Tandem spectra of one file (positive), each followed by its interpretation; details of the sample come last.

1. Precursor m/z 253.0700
131.0488 = 11 C9H7O+ / 149.0593 = 10 C9H9O2+ / 159.0436 = 11 C10H7O2+ (C2H6O4 lost) / 161.0592 = 3 / 177.0541 = 100 C10H9O3+ (C2H4O3 lost) / 178.0576 = 6 / 189.0541 = 22 / 192.0641 = 2 / 207.0646 = 96 C11H11O4+ (CH2O2 lost) / 208.0678 = 7 / 212.1274 = 2 / 217.0489 = 9 C12H9O4+ (2 H2O lost) / 235.0593 = 24 C12H11O5+ (H2O lost) / 235.1315 = 3 / 253.0697 = 15 C12H13O6+ (precursor)
Assignment: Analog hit: mycophenolic acid | COc1c(C)c2c(c(O)c1CC=C(C)CCC(=O)O)C(=O)OC2 | [M+H]+ | delta -68.0626 | -C5H8. That gives C12H12O6 ([M+H]+). The scaffold is a hypothesis. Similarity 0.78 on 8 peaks. Retention time: 216 s.

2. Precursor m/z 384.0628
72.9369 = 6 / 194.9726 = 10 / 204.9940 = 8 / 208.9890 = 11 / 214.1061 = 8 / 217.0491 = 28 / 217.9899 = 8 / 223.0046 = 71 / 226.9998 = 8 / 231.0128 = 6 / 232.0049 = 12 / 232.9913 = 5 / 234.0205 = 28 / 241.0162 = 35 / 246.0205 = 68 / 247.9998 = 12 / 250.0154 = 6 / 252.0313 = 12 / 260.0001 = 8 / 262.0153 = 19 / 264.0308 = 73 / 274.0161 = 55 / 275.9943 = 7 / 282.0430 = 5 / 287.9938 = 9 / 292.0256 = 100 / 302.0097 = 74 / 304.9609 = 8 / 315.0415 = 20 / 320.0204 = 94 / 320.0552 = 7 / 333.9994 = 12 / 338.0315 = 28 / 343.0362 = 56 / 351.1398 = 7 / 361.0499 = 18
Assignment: No annotation. Retention time: 145 s.

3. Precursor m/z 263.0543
68.9969 = 3 C3HO2+ / 135.0436 = 1 / 147.0434 = 2 C9H7O2+ / 161.0228 = 45 C9H5O3+ / 161.0587 = 2 / 162.0262 = 3 / 163.0383 = 3 C9H7O3+ / 175.0385 = 1 / 189.0541 = 3 C11H9O3+ (C2H2O3 lost) / 191.0697 = 12 C11H11O3+ (C2O3 lost) / 192.0410 = 2 / 192.0727 = 2 / 199.0386 = 1 / 202.0253 = 4 / 203.0332 = 4 C11H7O4+ (C2H4O2 lost) / 213.0175 = 3 / 216.0730 = 2 / 217.0489 = 22 C12H9O4+ (CH2O2 lost) / 217.0844 = 1 / 218.0545 = 2 / 218.0885 = 6 / 219.0645 = 43 C12H11O4+ (CO2 lost) / 220.0359 = 16 C11H8O5+• / 220.0680 = 5 / 221.0431 = 4 C11H9O5+ (C2H2O lost) / 230.0201 = 2 / 231.0281 = 26 C12H7O5+ (CH4O lost) / 232.0328 = 2 / 234.0838 = 3 / 235.0593 = 23 C12H11O5+ (CO lost) / 236.0629 = 2 / 244.0679 = 4 / 245.0437 = 43 C13H9O5+ (H2O lost) / 246.0475 = 4 / 248.0307 = 11 C12H8O6+• / 263.0543 = 100 C13H11O6+ (precursor)
Assignment: Ion formula C13H11O6+; adduct and structure open. Retention time: 215 s.

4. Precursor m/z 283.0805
57.0700 = 4 / 69.0698 = 5 C5H9+ / 71.0854 = 3 / 83.0853 = 5 C6H11+ / 91.0539 = 4 / 93.0697 = 3 / 95.0853 = 4 C7H11+ / 97.1009 = 4 / 102.0547 = 4 / 107.0488 = 8 C7H7O+ / 117.0695 = 5 C9H9+ / 131.0488 = 4 C9H7O+ / 133.0646 = 4 C9H9O+ / 135.0800 = 4 C9H11O+ / 145.0644 = 11 C10H9O+ / 149.0594 = 4 C9H9O2+ / 161.0594 = 5 C10H9O2+ / 163.0385 = 22 C9H7O3+ / 163.0752 = 8 C10H11O2+ / 173.0592 = 9 C11H9O2+ / 177.0542 = 21 C10H9O3+ / 190.0619 = 3 / 191.0335 = 7 C10H7O4+ (C3H8O3 lost) / 191.0698 = 29 C11H11O3+ (C2H4O4 lost) / 195.0645 = 6 C10H11O4+ (C3H4O3 lost) / 201.0541 = 31 C12H9O3+ (CH6O4 lost) / 219.0646 = 70 C12H11O4+ (CH2O2 + H2O lost) / 220.0679 = 5 / 237.0750 = 5 C12H13O5+ (CH2O2 lost) / 247.0594 = 66 C13H11O5+ (2 H2O lost) / 248.0634 = 5 / 259.0954 = 3 / 260.0867 = 6 / 265.0699 = 100 C13H13O6+ (H2O lost) / 266.0738 = 9 / 283.0803 = 38 C13H15O7+ (precursor)
Assignment: C13H15O7+; most likely C13H14O7 as [M+H]+. No structure assigned. Retention time: 172 s.

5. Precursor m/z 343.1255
86.0962 = 8 C5H12N+ / 109.1011 = 5 C8H13+ / 116.0705 = 4 C5H10NO2+ / 133.0647 = 4 / 147.0800 = 5 C10H11O+ / 161.0578 = 18 C8H10NaO2+ / 162.0625 = 6 / 163.0648 = 5 / 189.0543 = 4 / 189.0905 = 5 C12H13O2+ / 199.0362 = 87 C10H8NaO3+ / 200.0410 = 6 / 208.0965 = 12 C11H14NO3+ / 209.0996 = 9 / 210.0647 = 5 / 210.1019 = 12 / 211.0727 = 7 C12H12NaO2+ / 213.0514 = 43 C11H10NaO3+ / 217.0491 = 16 C12H9O4+ / 218.0523 = 4 / 228.0752 = 66 C12H13NaO3+• / 229.0800 = 7 / 235.0601 = 5 C12H11O5+ / 253.0708 = 4 / 254.0781 = 81 C13H13NNaO3+ (C3H7NO2 lost) / 255.0803 = 7 / 261.0752 = 21 C14H13O5+ (C2H7N2Na lost) / 262.0791 = 4 / 270.0728 = 10 C13H13NNaO4+ (C3H7NO lost) / 271.0809 = 100 C13H14NNaO4+• / 272.0883 = 37 C13H15NNaO4+ (C3H5NO lost) / 278.0498 = 6 / 279.0858 = 13 / 299.0425 = 5 / 302.0990 = 66 C14H17NNaO5+ (C2H3N lost) / 343.1283 = 24 C16H20N2NaO5+ (precursor)
Assignment: Ion formula C16H20N2NaO5+; adduct and structure open. This ion alone may not settle the call. Retention time: 160 s.

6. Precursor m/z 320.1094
86.0961 = 2 C5H12N+ / 87.0994 = 1 / 95.0490 = 1 / 123.1166 = 1 / 139.0728 = 1 / 151.0387 = 2 C8H7O3+ / 151.0721 = 2 C7H12NaO2+ / 160.0000 = 1 / 162.0157 = 1 / 163.0719 = 2 C8H12NaO2+ / 163.1117 = 1 / 170.0209 = 1 / 178.0105 = 1 C6H5NNaO4+ / 181.1216 = 1 / 188.0694 = 1 C11H10NO2+ / 189.0734 = 1 C6H14NaO5+ / 206.0997 = 1 / 215.0544 = 6 C9H11O6+ / 225.1083 = 1 / 253.0699 = 1 / 254.0780 = 7 / 256.0587 = 1 / 270.0719 = 1 / 271.0808 = 29 / 272.0877 = 13 C13H15NNaO4+ (CH4O2 lost) / 273.0675 = 1 / 273.0939 = 1 / 274.0720 = 1 / 285.1473 = 1 / 288.0834 = 1 / 289.0913 = 12 C13H16NNaO5+• / 290.0964 = 2 / 302.0651 = 1 / 302.0983 = 4 C14H17NNaO5+ (H2O lost) / 303.1585 = 1 / 320.1093 = 100 C14H19NNaO6+ (precursor)
Assignment: C14H19NNaO6+; most likely C14H19NO6 as [M+Na]+. No structure assigned. Retention time: 186 s.
Structure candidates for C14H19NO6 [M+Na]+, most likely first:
Triticone E, CCC=C1C=CC(=O)C(O)C12C(=O)N(OC)C(C)(O)C2O, p=0.18
something else, p=0.82

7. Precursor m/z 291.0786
81.0697 = 5 C6H9+ / 94.0649 = 5 C6H8N+ / 95.0853 = 5 C7H11+ / 102.0911 = 3 / 123.0440 = 2 / 123.0801 = 4 / 123.1167 = 4 / 143.0940 = 3 / 167.0336 = 2 / 193.0492 = 3 / 202.1069 = 4 / 203.0693 = 3 / 204.0475 = 13 C11H10NOS+ (C3H5NO2 lost) / 205.0496 = 2 / 216.0341 = 3 / 217.0808 = 4 / 229.0856 = 3 / 230.0661 = 3 / 245.0743 = 30 C13H13N2OS+ (CH2O2 lost) / 246.0776 = 2 / 248.0911 = 4 / 273.0688 = 100 C14H13N2O2S+ (H2O lost) / 274.0498 = 3 / 274.0721 = 6 / 291.0807 = 21 C14H15N2O3S+ (precursor)
Assignment: Ion formula C14H15N2O3S+; adduct and structure open. Retention time: 175 s.

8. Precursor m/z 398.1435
73.0283 = 6 C3H5O2+ / 101.0231 = 37 C4H5O3+ / 131.0489 = 6 C9H7O+ / 133.0644 = 11 C9H9O+ / 147.0801 = 32 C10H11O+ / 148.0390 = 21 C8H6NO2+ / 148.0748 = 10 C9H10NO+ / 159.0799 = 9 C11H11O+ / 161.0593 = 32 C10H9O2+ / 161.0953 = 10 C11H13O+ / 163.0749 = 7 C10H11O2+ / 164.0344 = 8 C8H6NO3+ / 174.0549 = 7 C10H8NO2+ / 176.0702 = 30 C10H10NO2+ / 177.0543 = 7 C10H9O3+ / 178.0859 = 9 C10H12NO2+ / 186.0909 = 9 C12H12NO+ / 187.0749 = 19 C12H11O2+ / 189.0908 = 39 C12H13O2+ / 195.0984 = 6 / 202.0857 = 13 C12H12NO2+ / 204.1007 = 9 C12H14NO2+ / 205.0696 = 9 C8H13O6+ / 206.0802 = 6 C11H12NO3+ / 207.1014 = 6 C12H15O3+ / 208.0963 = 100 C11H14NO3+ / 209.0999 = 7 / 220.0966 = 7 C12H14NO3+ / 224.0913 = 24 C11H14NO4+ / 231.0880 = 6 / 234.1116 = 10 C13H16NO3+ / 248.0912 = 12 C13H14NO4+ / 249.0985 = 6 / 262.1069 = 10 C14H16NO4+ / 280.1180 = 7 C14H18NO5+ / 380.1333 = 6 C18H22NO8+ (H2O lost)
Assignment: Ion formula C18H24NO9+; adduct and structure open. Retention time: 155 s.

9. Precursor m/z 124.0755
53.0388 = 1 C4H5+ (C3H5NO lost) / 55.0180 = 2 C3H3O+ (C4H7N lost) / 55.0544 = 3 C4H7+ (C3H3NO lost) / 56.9649 = 1 / 57.0336 = 1 C3H5O+ (C4H5N lost) / 67.0542 = 5 C5H7+ (C2H3NO lost) / 68.0493 = 1 C4H6N+ (C3H4O lost) / 69.0335 = 3 C4H5O+ (C3H5N lost) / 69.0698 = 2 C5H9+ (C2HNO lost) / 71.0127 = 1 / 79.0177 = 4 C5H3O+ (C2H7N lost) / 79.0540 = 9 C6H7+ (CH3NO lost) / 80.0492 = 4 C5H6N+ (C2H4O lost) / 81.0142 = 1 / 81.0334 = 1 C5H5O+ (C2H5N lost) / 81.0445 = 1 / 81.0696 = 10 C6H9+ (HNCO lost) / 82.0650 = 1 C5H8N+ (C2H2O lost) / 82.0730 = 1 / 83.0489 = 4 C5H7O+ (C2H3N lost) / 83.0600 = 1 / 90.0192 = 1 / 95.0489 = 10 C6H7O+ (CH3N lost) / 95.0853 = 3 / 96.0441 = 11 C5H6NO+ (C2H4 lost) / 96.0805 = 1 C6H10N+ (CO lost) / 97.0282 = 7 / 97.0389 = 2 / 97.0646 = 5 C6H9O+ (HCN lost) / 97.1010 = 1 / 105.0695 = 1 / 107.0488 = 2 C7H7O+ (NH3 lost) / 107.0600 = 1 / 107.0850 = 1 / 109.0520 = 4 C6H7NO+• / 124.0753 = 100 C7H10NO+ (precursor)
Assignment: Ion formula C7H10NO+; adduct and structure open. Retention time: 28 s.

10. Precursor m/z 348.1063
81.0697 = 4 C6H9+ / 116.1066 = 3 / 123.1165 = 7 / 136.0615 = 11 / 143.0939 = 3 / 145.0491 = 2 / 163.0721 = 8 / 202.1068 = 4 / 207.0987 = 2 / 216.1227 = 3 / 218.0893 = 2 / 220.0675 = 3 / 241.0703 = 2 / 243.0649 = 3 / 246.0518 = 2 / 260.0546 = 24 C13H10NO5+ (C4H8O2 lost) / 261.0796 = 3 / 262.0789 = 5 / 263.0543 = 17 C13H11O6+ (C4H7NO lost) / 264.0495 = 53 C12H10NO6+ (C5H8O lost) / 265.0533 = 4 / 274.0463 = 4 / 288.0494 = 100 C14H10NO6+ (C3H8O lost) / 289.0689 = 18 C15H13O6+ (C2H5NO lost) / 290.0713 = 3 / 306.0600 = 14 C14H12NO7+ (C3H6 lost) / 316.0782 = 10 / 330.0965 = 9 C17H16NO6+ (H2O lost) / 348.1072 = 70 C17H18NO7+ (precursor)
Assignment: Ion formula probably C17H18NO7+. Retention time: 215 s.

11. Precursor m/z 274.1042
164.0313 = 89 C6H7NNaO3+ / 165.0349 = 3 / 215.0910 = 12 C11H14NNaO2+• / 256.0938 = 5 C13H15NNaO3+ (H2O lost) / 257.0794 = 6 / 274.1042 = 100 C13H17NNaO4+ (precursor)
Assignment: C13H17NNaO4+; most likely C13H17NO4 as [M+Na]+. No structure assigned. Retention time: 203 s.

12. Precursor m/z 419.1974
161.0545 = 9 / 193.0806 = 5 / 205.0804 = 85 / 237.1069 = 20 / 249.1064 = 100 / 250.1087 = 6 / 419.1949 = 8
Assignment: No annotation. Retention time: 129 s.

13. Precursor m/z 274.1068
118.0648 = 2 C8H8N+ / 146.0596 = 1 C9H8NO+ / 162.0784 = 1 / 163.0861 = 2 / 166.0166 = 1 / 184.0275 = 1 / 213.0776 = 1 / 214.0854 = 1 / 219.0314 = 1 / 221.0275 = 1 / 226.0380 = 1 / 227.0715 = 1 / 228.0170 = 2 / 229.0848 = 1 / 241.0483 = 1 / 241.0728 = 1 / 242.0804 = 25 C14H12NO3+ (CH4O lost) / 243.0838 = 2 / 246.0278 = 2 / 255.0655 = 1 / 256.0958 = 3 C15H14NO3+ (H2O lost) / 257.0067 = 1 / 257.0794 = 3 C15H13O4+ (NH3 lost) / 258.0520 = 1 / 274.1061 = 100 C15H16NO4+ (precursor)
Assignment: Ion formula C15H16NO4+; adduct and structure open. Retention time: 73 s.
Structure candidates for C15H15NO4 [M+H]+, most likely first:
COC1=C(C)C2C(=O)c3cc(OC)cc(O)c3C2N=C1, p=0.07
Pyrenoline A, COC1CC(=O)c2c(cc3cc(C)ncc3c2O)C1O, p=0.05
something else, p=0.88

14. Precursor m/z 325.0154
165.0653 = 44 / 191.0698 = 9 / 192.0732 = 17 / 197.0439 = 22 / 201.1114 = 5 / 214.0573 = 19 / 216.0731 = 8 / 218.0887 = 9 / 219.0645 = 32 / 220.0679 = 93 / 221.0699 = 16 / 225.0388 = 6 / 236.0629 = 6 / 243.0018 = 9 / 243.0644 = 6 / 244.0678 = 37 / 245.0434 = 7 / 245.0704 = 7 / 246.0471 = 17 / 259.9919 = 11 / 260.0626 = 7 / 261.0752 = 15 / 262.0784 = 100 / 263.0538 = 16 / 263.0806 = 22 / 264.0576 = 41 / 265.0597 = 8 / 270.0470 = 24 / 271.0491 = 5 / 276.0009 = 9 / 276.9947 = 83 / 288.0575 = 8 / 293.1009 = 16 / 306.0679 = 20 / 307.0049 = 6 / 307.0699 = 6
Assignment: No confident match or formula. Retention time: 213 s.

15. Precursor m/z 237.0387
69.0334 = 1 C4H5O+ / 100.0754 = 1 / 107.0489 = 1 / 109.0645 = 1 / 135.0435 = 2 C8H7O2+ / 137.0230 = 8 C7H5O3+ / 139.0388 = 1 C7H7O3+ (C4H2O3 lost) / 149.0226 = 1 C8H5O3+ (C3H4O3 lost) / 151.0386 = 1 / 153.0541 = 1 C8H9O3+ (C3O3 lost) / 162.0998 = 1 / 163.0384 = 6 C9H7O3+ (C2H2O3 lost) / 167.0331 = 1 C8H7O4+ (C3H2O2 lost) / 168.0766 = 1 / 173.0228 = 1 / 175.0723 = 1 / 176.0797 = 1 / 177.0540 = 2 / 186.0628 = 1 / 190.0943 = 1 / 191.0333 = 20 C10H7O4+ (CH2O2 lost) / 191.0691 = 1 / 192.0366 = 1 / 192.1013 = 2 / 194.0204 = 10 C9H6O5+• / 195.0278 = 2 C9H7O5+ (C2H2O lost) / 196.0961 = 1 / 197.0800 = 1 / 209.0438 = 20 C10H9O5+ (CO lost) / 210.0474 = 1 / 218.0889 = 5 / 219.0283 = 5 C11H7O5+ (H2O lost) / 219.0645 = 2 / 222.0152 = 4 C10H6O6+• / 223.0224 = 1 C10H7O6+ (CH2 lost) / 237.0386 = 100 C11H9O6+ (precursor)
Assignment: C11H9O6+; most likely C11H8O6 as [M+H]+. No structure assigned. Retention time: 215 s.
Structure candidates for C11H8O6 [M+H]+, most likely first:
2,5,8-trihydroxy-3-methoxynaphthalene-1,4-dione, COC1=C(O)C(=O)c2c(O)ccc(O)c2C1=O, p=0.28
3,5,7-trihydroxy-2-methoxynaphthalene-1,4-dione, COC1=C(O)C(=O)c2c(O)cc(O)cc2C1=O, p=0.19
4,5,7-trihydroxy-3-methoxynaphthalene-1,2-dione, COC1=C(O)C(=O)c2cc(O)cc(O)c2C1=O, p=0.07
something else, p=0.46

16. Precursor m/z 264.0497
67.0542 = 1 / 70.0286 = 2 C3H4NO+ / 81.0697 = 3 / 85.0646 = 1 / 95.0853 = 7 / 102.0911 = 2 / 109.1009 = 1 / 123.0801 = 5 / 123.1165 = 3 / 139.0387 = 1 / 143.0940 = 2 / 151.0725 = 1 / 163.0745 = 1 / 165.1264 = 1 / 167.0334 = 16 C8H7O4+ (C4H3NO2 lost) / 168.0773 = 1 / 191.0698 = 2 / 193.1382 = 2 / 194.0206 = 1 / 202.1067 = 2 / 203.0336 = 1 / 203.1063 = 1 / 204.1017 = 1 / 217.0848 = 1 / 218.0442 = 5 C11H8NO4+ (CH2O2 lost) / 219.0649 = 2 / 221.0312 = 23 C10H7NO5+• / 222.0345 = 1 / 236.0547 = 32 C11H10NO5+ (CO lost) / 237.0581 = 2 / 242.0397 = 1 / 245.0796 = 1 / 246.0392 = 1 C12H8NO5+ (H2O lost) / 247.0597 = 1 / 249.0262 = 6 C11H7NO6+• / 264.0496 = 100 C12H10NO6+ (precursor)
Assignment: C12H10NO6+; most likely C12H9NO6 as [M+H]+. No structure assigned. Retention time: 192 s.

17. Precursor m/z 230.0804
67.0541 = 5 C5H7+ / 91.0542 = 6 C7H7+ / 105.0699 = 6 C8H9+ / 109.1009 = 7 / 115.0539 = 8 C9H7+ / 117.0572 = 5 / 117.0696 = 9 C9H9+ / 129.0697 = 6 C10H9+ / 130.0648 = 9 C9H8N+ / 131.0852 = 13 C10H11+ (C3HNO3 lost) / 133.0645 = 13 C9H9O+ (C4H3NO2 lost) / 141.0695 = 7 C11H9+ (C2H3NO3 lost) / 143.0725 = 7 C10H9N+• / 144.0801 = 5 C10H10N+ (C3H2O3 lost) / 145.0646 = 7 C10H9O+ (C3H3NO2 lost) / 147.0440 = 7 C9H7O2+ (C4H5NO lost) / 158.0961 = 12 C11H12N+ (C2O3 lost) / 159.0799 = 18 C11H11O+ (C2HNO2 lost) / 160.0743 = 5 C10H10NO+ (C3H2O2 lost) / 161.0592 = 29 C10H9O2+ (C3H3NO lost) / 162.0667 = 7 C10H10O2+• / 168.0805 = 5 C12H10N+ (CH2O3 lost) / 169.0643 = 5 C12H9O+ (CH3NO2 lost) / 174.0547 = 11 C10H8NO2+ (C3H4O lost) / 174.0908 = 16 C11H12NO+ (C2O2 lost) / 184.0752 = 10 C12H10NO+ (CH2O2 lost) / 186.0909 = 23 C12H12NO+ (CO2 lost) / 187.0752 = 24 C12H11O2+ (HNCO lost) / 188.0670 = 7 / 188.0845 = 10 / 202.0495 = 35 C11H8NO3+ (C2H4 lost) / 202.0858 = 55 C12H12NO2+ (CO lost) / 203.0921 = 9 / 212.0701 = 8 C13H10NO2+ (H2O lost) / 216.0643 = 7 C12H10NO3+ (CH2 lost) / 230.0806 = 100 C13H12NO3+ (precursor)
Assignment: Ion formula C13H12NO3+; adduct and structure open. Retention time: 138 s.

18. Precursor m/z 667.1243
327.0463 = 12 C15H12NaO7+ / 345.0568 = 100 C15H14NaO8+ / 346.0601 = 10
Assignment: Ion formula C30H28NaO16+; adduct and structure open. This ion alone may not settle the call. Retention time: 215 s.

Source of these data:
Organism or sample type: Alternaria
MS platform: Q Exactive
Sample: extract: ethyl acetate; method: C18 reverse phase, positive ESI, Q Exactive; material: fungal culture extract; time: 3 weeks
Dataset: Chemical and Genetic Fungal Diversity
Repository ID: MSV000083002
